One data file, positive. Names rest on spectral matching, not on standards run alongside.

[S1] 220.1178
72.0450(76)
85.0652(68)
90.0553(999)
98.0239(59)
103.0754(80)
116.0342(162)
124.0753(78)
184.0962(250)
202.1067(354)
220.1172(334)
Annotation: [M+H]+ of pantothenic acid (C9H17NO5); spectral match. CC(C)(CO)C(O)C(=O)NCCC(=O)O. (Organic oxygen compounds / Organooxygen compounds). RT = 5.8 min.
Peak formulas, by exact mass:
- 220.1172 precursor
- 202.1067 C9H16NO4+
- 184.0962 C9H14NO3+
- 124.0753 C7H10NO+
- 116.0342 C4H6NO3+ (*C(=O)NCCC(=O)O)
- 103.0754 C5H11O2+ (*C(O)C(C)(C)CO)
- 98.0239 C4H4NO2+
- 90.0553 C3H8NO2+
- 85.0652 C5H9O+
- 72.0450 C3H6NO+

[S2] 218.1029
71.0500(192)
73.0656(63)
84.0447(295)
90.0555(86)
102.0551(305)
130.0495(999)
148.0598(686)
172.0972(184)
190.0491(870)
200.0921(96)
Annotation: Likely formula C9H15NO5 ([M+H]+, ion C9H16NO5+). Likely class: Carboxylic acids and derivatives. RT = 5.8 min.
Possible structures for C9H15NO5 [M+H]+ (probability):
- 2-(butanoylamino)pentanedioic acid, CCCC(=O)NC(CCC(=O)O)C(=O)O (0.39)
- not listed (0.61)
Peak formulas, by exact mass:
- 200.0921 C9H14NO4+
- 172.0972 C8H14NO3+
- 148.0598 C5H10NO4+
- 130.0495 C5H8NO3+
- 102.0551 C4H8NO2+
- 90.0555 C3H8NO2+
- 84.0447 C4H6NO+
- 73.0656 C4H9O+
- 71.0500 C4H7O+

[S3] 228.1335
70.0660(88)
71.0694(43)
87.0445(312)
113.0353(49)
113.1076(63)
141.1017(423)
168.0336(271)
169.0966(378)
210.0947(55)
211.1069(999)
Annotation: Likely formula C10H17N3O3 ([M+H]+, ion C10H18N3O3+). RT = 5.8 min.
Possible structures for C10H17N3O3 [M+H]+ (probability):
- CC(C)CC1NC(=O)C(CC(N)=O)NC1=O (0.05)
- Cordycedipeptide A, CCC(C)C1NC(=O)C(CC(N)=O)NC1=O (0.05)
- not listed (0.90)
Peak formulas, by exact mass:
- 211.1069 C10H15N2O3+
- 169.0966 C8H13N2O2+
- 141.1017 C7H13N2O+
- 113.1076 C6H13N2+
- 113.0353 C4H5N2O2+
- 87.0445 C4H7O2+
- 70.0660 C4H8N+

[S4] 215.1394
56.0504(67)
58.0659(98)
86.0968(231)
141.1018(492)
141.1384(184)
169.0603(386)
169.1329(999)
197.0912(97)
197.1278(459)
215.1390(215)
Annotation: Ion formula probably C10H19N2O3+. RT = 5.8 min.
Possible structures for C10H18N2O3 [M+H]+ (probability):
- CC(C)CC1NC(=O)C(C(C)O)NC1=O (0.08)
- 3-butan-2-yl-6-(1-hydroxyethyl)piperazine-2,5-dione, CCC(C)C1NC(=O)C(C(C)O)NC1=O (in silico) (0.03)
- not listed (0.89)
Peak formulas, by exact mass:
- 215.1390 precursor
- 197.1278 C10H17N2O2+
- 169.1329 C9H17N2O+
- 141.1384 C8H17N2+
- 141.1018 C7H13N2O+
- 86.0968 C5H12N+
- 58.0659 C3H8N+
- 56.0504 C3H6N+

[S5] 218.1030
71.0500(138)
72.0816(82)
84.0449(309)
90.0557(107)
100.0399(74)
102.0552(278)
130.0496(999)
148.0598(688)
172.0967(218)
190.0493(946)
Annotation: Likely formula C9H15NO5 ([M+H]+, ion C9H16NO5+). Likely class: Carboxylic acids and derivatives. RT = 5.8 min.
Possible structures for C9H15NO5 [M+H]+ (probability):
- 2-(butanoylamino)pentanedioic acid, CCCC(=O)NC(CCC(=O)O)C(=O)O (0.39)
- not listed (0.61)
Peak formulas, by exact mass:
- 172.0967 C8H14NO3+
- 148.0598 C5H10NO4+
- 130.0496 C5H8NO3+
- 102.0552 C4H8NO2+
- 100.0399 C4H6NO2+
- 90.0557 C3H8NO2+
- 84.0449 C4H6NO+
- 72.0816 C4H10N+
- 71.0500 C4H7O+

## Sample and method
Source: Streptomyces coelicolor
Instrument: Diones UltiMate 3000
Preparation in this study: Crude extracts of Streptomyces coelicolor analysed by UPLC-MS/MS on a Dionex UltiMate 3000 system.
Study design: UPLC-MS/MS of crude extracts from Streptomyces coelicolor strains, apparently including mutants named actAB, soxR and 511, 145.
Dataset: Streptomyces data August 2019
Tags: Streptomyces
